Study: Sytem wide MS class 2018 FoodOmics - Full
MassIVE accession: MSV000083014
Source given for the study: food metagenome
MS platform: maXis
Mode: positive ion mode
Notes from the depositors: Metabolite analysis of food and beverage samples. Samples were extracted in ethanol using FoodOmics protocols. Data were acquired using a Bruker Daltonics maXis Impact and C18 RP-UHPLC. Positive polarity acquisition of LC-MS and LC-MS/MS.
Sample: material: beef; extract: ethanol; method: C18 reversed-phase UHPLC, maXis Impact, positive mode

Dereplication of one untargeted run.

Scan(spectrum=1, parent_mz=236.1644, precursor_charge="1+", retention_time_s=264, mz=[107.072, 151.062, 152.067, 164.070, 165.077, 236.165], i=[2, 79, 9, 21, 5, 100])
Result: Likely formula C14H21NO2 ([M+H]+, ion C14H22NO2+).
Peak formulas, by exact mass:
  m/z 236.165 precursor
  m/z 164.070 C9H10NO2+ loss of C5H12
  m/z 151.062 C8H9NO2+•
Structure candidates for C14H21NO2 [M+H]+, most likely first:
  0.13 Padimate A, CCCCCOC(=O)c1ccc(N(C)C)cc1
  0.87 something else

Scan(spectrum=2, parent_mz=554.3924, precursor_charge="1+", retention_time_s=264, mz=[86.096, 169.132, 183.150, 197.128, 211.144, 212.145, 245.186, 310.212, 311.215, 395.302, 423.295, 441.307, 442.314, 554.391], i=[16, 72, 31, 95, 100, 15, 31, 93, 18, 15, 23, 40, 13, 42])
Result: Likely formula C28H51N5O6 ([M+H]+, ion C28H52N5O6+). Likely class: Polypeptides.
Peak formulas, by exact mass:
  m/z 554.391 precursor
  m/z 423.295 C22H39N4O4+ loss of C6H13NO2
  m/z 310.212 C16H28N3O3+
  m/z 245.186 C12H25N2O3+
  m/z 211.144 C11H19N2O2+
  m/z 197.128 C10H17N2O2+
  m/z 169.132 C9H17N2O+
  m/z 86.096 C5H12N+

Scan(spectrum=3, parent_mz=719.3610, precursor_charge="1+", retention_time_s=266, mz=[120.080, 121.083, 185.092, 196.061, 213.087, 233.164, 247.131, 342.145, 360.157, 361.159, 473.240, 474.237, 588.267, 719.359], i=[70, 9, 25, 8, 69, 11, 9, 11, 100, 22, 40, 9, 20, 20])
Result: Likely formula C34H50N6O11 ([M+H]+, ion C34H51N6O11+).
Peak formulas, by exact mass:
  m/z 719.359 precursor
  m/z 342.145 C18H20N3O4+
  m/z 247.131 C15H19O3+
  m/z 233.164 C14H21N2O+
  m/z 185.092 C8H13N2O3+
  m/z 120.080 C8H10N+

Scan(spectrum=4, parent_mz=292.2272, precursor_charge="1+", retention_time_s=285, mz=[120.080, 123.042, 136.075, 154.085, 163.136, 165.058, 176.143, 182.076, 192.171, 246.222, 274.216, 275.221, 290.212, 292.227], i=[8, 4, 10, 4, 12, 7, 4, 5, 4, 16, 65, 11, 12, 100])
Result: Likely formula C18H29NO2 ([M+H]+, ion C18H30NO2+).
Peak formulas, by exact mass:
  m/z 292.227 precursor
  m/z 274.216 C18H28NO+ loss of H2O
  m/z 246.222 C17H28N+ loss of CH2O2
  m/z 176.143 C12H18N+ loss of C6H12O2
  m/z 163.136 C11H17N+•
  m/z 154.085 C8H12NO2+ loss of C10H18
  m/z 136.075 C8H10NO+ loss of C10H20O
  m/z 120.080 C8H10N+ loss of C10H20O2

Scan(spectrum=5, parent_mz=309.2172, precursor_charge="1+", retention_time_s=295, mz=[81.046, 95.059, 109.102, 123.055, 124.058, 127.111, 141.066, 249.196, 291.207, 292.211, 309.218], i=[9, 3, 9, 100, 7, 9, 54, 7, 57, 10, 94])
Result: Likely formula C17H28N2O3 ([M+H]+, ion C17H29N2O3+).
Peak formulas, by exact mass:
  m/z 309.218 precursor
  m/z 291.207 C17H27N2O2+ loss of H2O
  m/z 249.196 C15H25N2O+ loss of C2H4O2
  m/z 141.066 C6H9N2O2+ loss of C11H20O
  m/z 127.111 C8H15O+ loss of C9H14N2O2
  m/z 123.055 C6H7N2O+ loss of C11H22O2
  m/z 81.046 C4H5N2+

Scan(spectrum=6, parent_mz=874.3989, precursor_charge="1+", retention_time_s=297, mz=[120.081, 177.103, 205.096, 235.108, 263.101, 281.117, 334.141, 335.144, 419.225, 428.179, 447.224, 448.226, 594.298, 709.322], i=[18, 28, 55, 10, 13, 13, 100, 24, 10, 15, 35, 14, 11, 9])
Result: Likely formula C44H55N7O12 ([M+H]+, ion C44H56N7O12+). Likely class: Carboxylic acids and derivatives.
Peak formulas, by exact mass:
  m/z 281.117 C18H17O3+
  m/z 263.101 C13H15N2O4+
  m/z 235.108 C12H15N2O3+
  m/z 205.096 C11H13N2O2+
  m/z 177.103 C10H13N2O+
  m/z 120.081 C8H10N+
Structure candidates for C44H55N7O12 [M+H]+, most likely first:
  0.16 CCC(C)C(NC(=O)C(CCC(=O)O)NC(=O)C(Cc1ccccc1)NC(=O)CN)C(=O)NC(Cc1ccccc1)C(=O)NC(CC(=O)O)C(=O)NC(Cc1ccccc1)C(=O)O (in silico)
  0.84 something else

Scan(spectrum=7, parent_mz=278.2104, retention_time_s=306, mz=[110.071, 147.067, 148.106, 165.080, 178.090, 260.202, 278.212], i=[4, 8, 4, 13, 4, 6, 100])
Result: No annotation.

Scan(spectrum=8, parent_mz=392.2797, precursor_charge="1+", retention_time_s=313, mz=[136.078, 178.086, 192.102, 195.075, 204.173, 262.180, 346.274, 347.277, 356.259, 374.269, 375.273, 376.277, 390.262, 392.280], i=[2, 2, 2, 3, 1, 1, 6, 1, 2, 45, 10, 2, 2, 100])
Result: Composition C23H38NO4+; not identified further.
Peak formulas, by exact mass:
  m/z 392.280 precursor
  m/z 374.269 C23H36NO3+ loss of H2O
  m/z 356.259 C23H34NO2+ loss of 2 H2O
  m/z 346.274 C22H36NO2+ loss of CH2O2
  m/z 192.102 C11H14NO2+

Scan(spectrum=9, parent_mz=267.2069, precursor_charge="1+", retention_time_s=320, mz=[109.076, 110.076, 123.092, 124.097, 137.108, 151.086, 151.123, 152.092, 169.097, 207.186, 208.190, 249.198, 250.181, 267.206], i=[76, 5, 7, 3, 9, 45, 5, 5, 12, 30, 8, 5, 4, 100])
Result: Composition C15H27N2O2+; not identified further.
Peak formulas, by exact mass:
  m/z 267.206 precursor
  m/z 250.181 C15H24NO2+ loss of NH3
  m/z 207.186 C13H23N2+ loss of C2H4O2
  m/z 169.097 C8H13N2O2+ loss of C7H14
  m/z 151.123 C9H15N2+ loss of C6H12O2
  m/z 151.086 C8H11N2O+ loss of C7H16O
  m/z 137.108 C8H13N2+ loss of C7H14O2
  m/z 123.092 C7H11N2+ loss of C8H16O2
  m/z 109.076 C6H9N2+ loss of C9H18O2

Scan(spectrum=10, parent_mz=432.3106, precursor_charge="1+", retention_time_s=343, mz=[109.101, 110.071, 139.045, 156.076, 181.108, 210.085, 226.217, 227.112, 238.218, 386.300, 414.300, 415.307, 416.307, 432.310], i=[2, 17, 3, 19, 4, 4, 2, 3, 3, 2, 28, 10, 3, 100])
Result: Composition C26H42NO4+; not identified further.
Peak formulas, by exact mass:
  m/z 432.310 precursor
  m/z 414.300 C26H40NO3+ loss of H2O
  m/z 226.217 C14H28NO+
  m/z 109.101 C8H13+

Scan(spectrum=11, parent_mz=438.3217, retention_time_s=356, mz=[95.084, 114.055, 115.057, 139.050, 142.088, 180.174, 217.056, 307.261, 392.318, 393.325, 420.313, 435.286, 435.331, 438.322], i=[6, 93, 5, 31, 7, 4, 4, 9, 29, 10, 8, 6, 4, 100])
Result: No confident match or formula.

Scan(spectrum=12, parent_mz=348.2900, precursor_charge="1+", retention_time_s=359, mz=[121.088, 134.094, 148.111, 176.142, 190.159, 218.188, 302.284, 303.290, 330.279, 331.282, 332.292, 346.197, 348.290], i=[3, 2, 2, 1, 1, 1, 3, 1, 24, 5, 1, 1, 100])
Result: Composition C22H38NO2+; not identified further.
Peak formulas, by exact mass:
  m/z 348.290 precursor
  m/z 330.279 C22H36NO+ loss of H2O
  m/z 302.284 C21H36N+ loss of CH2O2
  m/z 148.111 C10H14N+
  m/z 121.088 C8H11N+•
